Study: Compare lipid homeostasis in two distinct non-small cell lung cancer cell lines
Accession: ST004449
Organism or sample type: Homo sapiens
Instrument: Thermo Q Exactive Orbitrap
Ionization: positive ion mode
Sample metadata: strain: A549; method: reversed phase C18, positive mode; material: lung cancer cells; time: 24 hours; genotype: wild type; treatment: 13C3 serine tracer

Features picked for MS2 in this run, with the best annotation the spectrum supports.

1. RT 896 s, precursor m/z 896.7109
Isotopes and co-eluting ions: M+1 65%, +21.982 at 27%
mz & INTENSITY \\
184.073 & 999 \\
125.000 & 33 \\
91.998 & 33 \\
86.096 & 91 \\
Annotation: Lipid: PC 44:3 (C52H98NO8P, [M+H]+).
Annotated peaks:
- 184.073 C5H15NO4P+
- 86.096 C5H12N+

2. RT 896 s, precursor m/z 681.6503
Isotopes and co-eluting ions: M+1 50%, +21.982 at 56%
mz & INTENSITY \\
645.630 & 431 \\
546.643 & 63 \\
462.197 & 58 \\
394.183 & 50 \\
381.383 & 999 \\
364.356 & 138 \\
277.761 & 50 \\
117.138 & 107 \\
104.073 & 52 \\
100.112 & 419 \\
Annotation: Likely formula C42H84N2O4 ([M+H]+, ion C42H85N2O4+). Class: Fatty Acyls.
Annotated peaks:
- 645.630 C42H81N2O2+
- 381.383 C24H49N2O+
- 364.356 C24H46NO+
- 117.138 C6H17N2+
- 100.112 C6H14N+
Possible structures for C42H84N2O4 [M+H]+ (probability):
- CCCCCCC(O)CCCCCCCCCCC(=O)NCCCCCCNC(=O)CCCCCCCCCCC(O)CCCCCC (0.30)
- something else (0.70)

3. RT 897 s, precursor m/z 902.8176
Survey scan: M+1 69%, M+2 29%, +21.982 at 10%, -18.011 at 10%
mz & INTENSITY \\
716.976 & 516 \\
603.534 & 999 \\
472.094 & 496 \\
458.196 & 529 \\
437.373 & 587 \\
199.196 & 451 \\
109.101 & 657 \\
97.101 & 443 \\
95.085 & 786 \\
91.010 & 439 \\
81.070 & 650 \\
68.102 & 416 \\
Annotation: The ion is C57H108NO6+. Class: Glycerolipids.
Annotated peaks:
- 603.534 C39H71O4+
- 109.101 C8H13+
- 97.101 C7H13+
- 95.085 C7H11+
- 81.070 C6H9+

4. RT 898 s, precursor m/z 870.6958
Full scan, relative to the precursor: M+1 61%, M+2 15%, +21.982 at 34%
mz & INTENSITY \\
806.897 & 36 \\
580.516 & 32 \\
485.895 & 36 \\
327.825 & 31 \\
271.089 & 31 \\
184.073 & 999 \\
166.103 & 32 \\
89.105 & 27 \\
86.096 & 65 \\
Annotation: Fragments are those of a phosphatidylcholine. Mass fits PC 42:2, C50H96NO8P, as [M+H]+.
Annotated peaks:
- 184.073 C5H15NO4P+
- 86.096 C5H12N+

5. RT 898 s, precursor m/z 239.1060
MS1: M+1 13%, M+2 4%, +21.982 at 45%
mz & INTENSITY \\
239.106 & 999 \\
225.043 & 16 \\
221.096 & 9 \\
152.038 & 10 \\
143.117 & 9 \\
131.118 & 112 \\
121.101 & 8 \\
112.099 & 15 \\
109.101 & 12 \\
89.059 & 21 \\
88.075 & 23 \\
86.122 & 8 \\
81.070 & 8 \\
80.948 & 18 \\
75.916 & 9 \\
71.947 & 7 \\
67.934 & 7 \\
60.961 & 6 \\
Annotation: C8H18N2O4S, seen as [M+H]+; assigned to 4-(2-Hydroxyethyl)-1-piperazineethanesulfonic acid, O=S(=O)(O)CCN1CCN(CCO)CC1. Class: Diazinanes.
Annotated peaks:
- 239.106 C8H19N2O4S+ (precursor)
- 221.096 C8H17N2O3S+
- 152.038 C4H10NO3S+
- 143.117 C7H15N2O+ (piece *CN1CCN(CCO)CC1)
- 131.118 C6H15N2O+ (piece *N1CCN(CCO)CC1)
- 109.101 C8H13+
- 89.059 C4H9O2+
- 88.075 C4H10NO+
- 81.070 C6H9+
Possible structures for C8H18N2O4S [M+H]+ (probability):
- 4-(2-Hydroxyethyl)-1-piperazineethanesulfonic acid, O=S(=O)(O)CCN1CCN(CCO)CC1 (0.96)
- something else (0.04)

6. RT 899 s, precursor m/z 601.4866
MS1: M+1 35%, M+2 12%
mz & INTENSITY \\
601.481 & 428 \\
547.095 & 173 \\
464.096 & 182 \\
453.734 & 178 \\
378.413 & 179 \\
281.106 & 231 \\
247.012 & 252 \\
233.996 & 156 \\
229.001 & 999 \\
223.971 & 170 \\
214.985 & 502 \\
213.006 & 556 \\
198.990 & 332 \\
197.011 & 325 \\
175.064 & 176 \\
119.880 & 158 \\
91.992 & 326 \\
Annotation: No confident match or formula.

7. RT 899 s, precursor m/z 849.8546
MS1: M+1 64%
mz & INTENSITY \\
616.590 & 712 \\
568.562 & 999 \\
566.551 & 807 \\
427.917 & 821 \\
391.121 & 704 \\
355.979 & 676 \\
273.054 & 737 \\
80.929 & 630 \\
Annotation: Unassigned.

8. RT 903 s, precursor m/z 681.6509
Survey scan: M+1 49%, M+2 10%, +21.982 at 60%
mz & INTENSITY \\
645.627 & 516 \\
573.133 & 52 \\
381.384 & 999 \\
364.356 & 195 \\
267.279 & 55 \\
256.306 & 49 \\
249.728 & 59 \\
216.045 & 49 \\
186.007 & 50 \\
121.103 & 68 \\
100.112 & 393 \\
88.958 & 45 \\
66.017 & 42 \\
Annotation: Likely formula C42H84N2O4 ([M+H]+, ion C42H85N2O4+). Class: Fatty Acyls.
Annotated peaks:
- 645.627 C42H81N2O2+
- 381.384 C24H49N2O+
- 364.356 C24H46NO+
- 267.279 C17H35N2+
- 100.112 C6H14N+
Possible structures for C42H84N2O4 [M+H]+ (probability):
- CCCCCCC(O)CCCCCCCCCCC(=O)NCCCCCCNC(=O)CCCCCCCCCCC(O)CCCCCC (0.30)
- something else (0.70)

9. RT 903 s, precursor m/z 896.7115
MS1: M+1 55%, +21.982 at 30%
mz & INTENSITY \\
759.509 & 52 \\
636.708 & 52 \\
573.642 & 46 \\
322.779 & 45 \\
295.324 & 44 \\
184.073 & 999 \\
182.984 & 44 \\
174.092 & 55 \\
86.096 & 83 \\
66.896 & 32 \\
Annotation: phosphatidylcholine; PC 44:3; C52H98NO8P; [M+H]+.
Annotated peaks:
- 184.073 C5H15NO4P+
- 182.984 C7H4O4P+
- 174.092 C11H12NO+
- 86.096 C5H12N+

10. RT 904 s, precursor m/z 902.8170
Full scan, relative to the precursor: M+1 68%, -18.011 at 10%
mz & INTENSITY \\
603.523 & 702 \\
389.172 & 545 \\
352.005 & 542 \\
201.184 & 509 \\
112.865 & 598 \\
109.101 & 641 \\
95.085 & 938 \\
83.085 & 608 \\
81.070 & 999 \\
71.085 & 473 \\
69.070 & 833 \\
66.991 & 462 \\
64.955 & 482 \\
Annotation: The ion is C57H108NO6+. Class: Glycerolipids.
Annotated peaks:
- 603.523 C38H69NO4+•
- 201.184 C12H25O2+
- 109.101 C8H13+
- 95.085 C7H11+
- 83.085 C6H11+
- 81.070 C6H9+
- 71.085 C5H11+
- 69.070 C5H9+

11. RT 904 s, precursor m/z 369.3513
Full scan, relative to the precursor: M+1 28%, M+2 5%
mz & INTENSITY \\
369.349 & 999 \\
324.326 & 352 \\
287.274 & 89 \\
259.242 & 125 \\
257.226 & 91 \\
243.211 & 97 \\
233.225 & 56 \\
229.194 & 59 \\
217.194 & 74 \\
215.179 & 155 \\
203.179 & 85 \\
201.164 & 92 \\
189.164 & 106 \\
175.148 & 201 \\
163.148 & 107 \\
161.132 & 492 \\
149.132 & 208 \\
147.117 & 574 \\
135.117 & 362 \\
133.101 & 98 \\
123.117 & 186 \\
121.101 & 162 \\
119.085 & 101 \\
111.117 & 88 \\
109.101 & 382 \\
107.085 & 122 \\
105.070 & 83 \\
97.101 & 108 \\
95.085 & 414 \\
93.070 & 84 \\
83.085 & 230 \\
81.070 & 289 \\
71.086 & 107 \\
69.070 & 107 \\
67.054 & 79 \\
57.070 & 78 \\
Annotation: The ion is C27H45+. Class: Steroids and steroid derivatives.
Annotated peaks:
- 369.349 C27H45+ (precursor)
- 259.242 C19H31+
- 257.226 C19H29+
- 243.211 C18H27+
- 233.225 C17H29+
- 229.194 C17H25+
- 217.194 C16H25+
- 215.179 C16H23+
- 203.179 C15H23+
- 201.164 C15H21+
- 189.164 C14H21+
- 175.148 C13H19+
- 163.148 C12H19+
- 161.132 C12H17+
- 149.132 C11H17+
- 147.117 C11H15+
- 135.117 C10H15+
- 133.101 C10H13+
- 123.117 C9H15+
- 121.101 C9H13+
- 119.085 C9H11+
- 111.117 C8H15+
- 109.101 C8H13+
- 107.085 C8H11+
- 105.070 C8H9+
- 97.101 C7H13+
- 95.085 C7H11+
- 93.070 C7H9+
- 83.085 C6H11+
- 81.070 C6H9+
- 71.086 C5H11+
- 69.070 C5H9+
- 67.054 C5H7+
- 57.070 C4H9+

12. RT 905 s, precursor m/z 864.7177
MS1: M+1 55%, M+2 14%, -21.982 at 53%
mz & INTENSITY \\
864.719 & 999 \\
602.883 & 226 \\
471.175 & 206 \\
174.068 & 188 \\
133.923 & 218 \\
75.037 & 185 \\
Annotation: Unknown.

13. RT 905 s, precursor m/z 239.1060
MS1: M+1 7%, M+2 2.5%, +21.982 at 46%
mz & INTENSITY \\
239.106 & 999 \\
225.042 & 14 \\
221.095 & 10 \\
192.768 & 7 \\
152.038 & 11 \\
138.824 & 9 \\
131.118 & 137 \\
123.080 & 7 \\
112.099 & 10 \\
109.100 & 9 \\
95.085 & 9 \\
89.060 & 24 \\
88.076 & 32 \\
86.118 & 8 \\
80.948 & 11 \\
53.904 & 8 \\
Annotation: C8H18N2O4S, seen as [M+H]+; assigned to 4-(2-Hydroxyethyl)-1-piperazineethanesulfonic acid, O=S(=O)(O)CCN1CCN(CCO)CC1. Class: Diazinanes.
Annotated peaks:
- 239.106 C8H19N2O4S+ (precursor)
- 221.095 C8H17N2O3S+
- 152.038 C4H10NO3S+
- 131.118 C6H15N2O+ (piece *N1CCN(CCO)CC1)
- 123.080 C8H11O+
- 109.100 C8H13+
- 95.085 C7H11+
- 89.060 C4H9O2+
- 88.076 C4H10NO+
Possible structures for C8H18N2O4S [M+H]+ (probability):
- 4-(2-Hydroxyethyl)-1-piperazineethanesulfonic acid, O=S(=O)(O)CCN1CCN(CCO)CC1 (0.98)
- something else (0.02)

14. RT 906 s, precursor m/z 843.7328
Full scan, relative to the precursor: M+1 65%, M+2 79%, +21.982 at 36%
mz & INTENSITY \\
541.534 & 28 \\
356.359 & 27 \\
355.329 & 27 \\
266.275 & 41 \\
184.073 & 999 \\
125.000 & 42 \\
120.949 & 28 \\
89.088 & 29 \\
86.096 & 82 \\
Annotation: SM 44:1;O2, C49H99N2O6P, [M+H]+; sphingomyelin by its class-specific fragments.
Annotated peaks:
- 184.073 C5H15NO4P+
- 125.000 C2H6O4P+
- 86.096 C5H12N+

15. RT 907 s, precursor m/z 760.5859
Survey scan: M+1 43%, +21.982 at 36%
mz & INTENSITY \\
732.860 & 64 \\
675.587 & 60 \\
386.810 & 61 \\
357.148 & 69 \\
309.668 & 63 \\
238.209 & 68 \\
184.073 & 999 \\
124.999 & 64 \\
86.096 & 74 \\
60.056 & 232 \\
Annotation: [M+H]+ of PC 34:1, C42H82NO8P (rule-based lipid annotation).
Annotated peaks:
- 184.073 C5H15NO4P+
- 124.999 C2H6O4P+
- 86.096 C5H12N+

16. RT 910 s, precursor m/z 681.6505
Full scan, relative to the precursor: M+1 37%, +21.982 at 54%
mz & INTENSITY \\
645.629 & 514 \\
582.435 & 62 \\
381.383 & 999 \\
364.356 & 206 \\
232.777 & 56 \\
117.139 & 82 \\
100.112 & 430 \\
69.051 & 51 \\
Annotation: Likely formula C42H84N2O4 ([M+H]+, ion C42H85N2O4+). Class: Fatty Acyls.
Annotated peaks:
- 645.629 C42H81N2O2+
- 381.383 C24H49N2O+
- 364.356 C24H46NO+
- 117.139 C6H17N2+
- 100.112 C6H14N+
Possible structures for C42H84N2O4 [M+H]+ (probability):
- CCCCCCC(O)CCCCCCCCCCC(=O)NCCCCCCNC(=O)CCCCCCCCCCC(O)CCCCCC (0.30)
- something else (0.70)

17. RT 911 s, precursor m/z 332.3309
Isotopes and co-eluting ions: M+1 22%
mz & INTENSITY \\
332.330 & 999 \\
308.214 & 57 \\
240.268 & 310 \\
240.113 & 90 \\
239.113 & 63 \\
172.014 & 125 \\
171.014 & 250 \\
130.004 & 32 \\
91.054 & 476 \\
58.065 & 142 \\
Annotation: Benzyl-dimethyl-tetradecylammonium, CCCCCCCCCCCCCC[N+](C)(C)Cc1ccccc1 or a close isomer (C23H42N, [M]+). Class: Benzene and substituted derivatives.
Annotated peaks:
- 332.330 C23H42N+ (precursor)
- 240.268 C16H34N+
- 91.054 C7H7+
- 58.065 C3H8N+
Possible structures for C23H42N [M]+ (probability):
- Benzyl-dimethyl-tetradecylammonium, CCCCCCCCCCCCCC[N+](C)(C)Cc1ccccc1 (0.48)
- something else (0.52)

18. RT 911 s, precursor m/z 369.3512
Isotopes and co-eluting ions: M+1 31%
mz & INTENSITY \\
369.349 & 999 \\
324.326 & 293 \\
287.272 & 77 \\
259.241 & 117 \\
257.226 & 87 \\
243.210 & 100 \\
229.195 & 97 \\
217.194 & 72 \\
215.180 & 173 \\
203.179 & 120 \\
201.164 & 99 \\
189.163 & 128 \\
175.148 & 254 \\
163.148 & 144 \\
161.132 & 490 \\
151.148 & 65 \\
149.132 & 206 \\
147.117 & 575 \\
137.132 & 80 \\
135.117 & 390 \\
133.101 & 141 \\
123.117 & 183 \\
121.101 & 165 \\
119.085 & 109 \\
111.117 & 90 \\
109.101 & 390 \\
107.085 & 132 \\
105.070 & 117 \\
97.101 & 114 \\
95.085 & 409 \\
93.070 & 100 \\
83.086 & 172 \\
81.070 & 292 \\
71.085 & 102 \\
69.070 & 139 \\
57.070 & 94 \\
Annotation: The ion is C27H45+. Class: Steroids and steroid derivatives.
Annotated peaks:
- 369.349 C27H45+ (precursor)
- 287.272 C21H35+
- 259.241 C19H31+
- 257.226 C19H29+
- 243.210 C18H27+
- 229.195 C17H25+
- 217.194 C16H25+
- 215.180 C16H23+
- 203.179 C15H23+
- 201.164 C15H21+
- 189.163 C14H21+
- 175.148 C13H19+
- 163.148 C12H19+
- 161.132 C12H17+
- 151.148 C11H19+
- 149.132 C11H17+
- 147.117 C11H15+
- 137.132 C10H17+
- 135.117 C10H15+
- 133.101 C10H13+
- 123.117 C9H15+
- 121.101 C9H13+
- 119.085 C9H11+
- 111.117 C8H15+
- 109.101 C8H13+
- 107.085 C8H11+
- 105.070 C8H9+
- 97.101 C7H13+
- 95.085 C7H11+
- 93.070 C7H9+
- 83.086 C6H11+
- 81.070 C6H9+
- 71.085 C5H11+
- 69.070 C5H9+
- 57.070 C4H9+
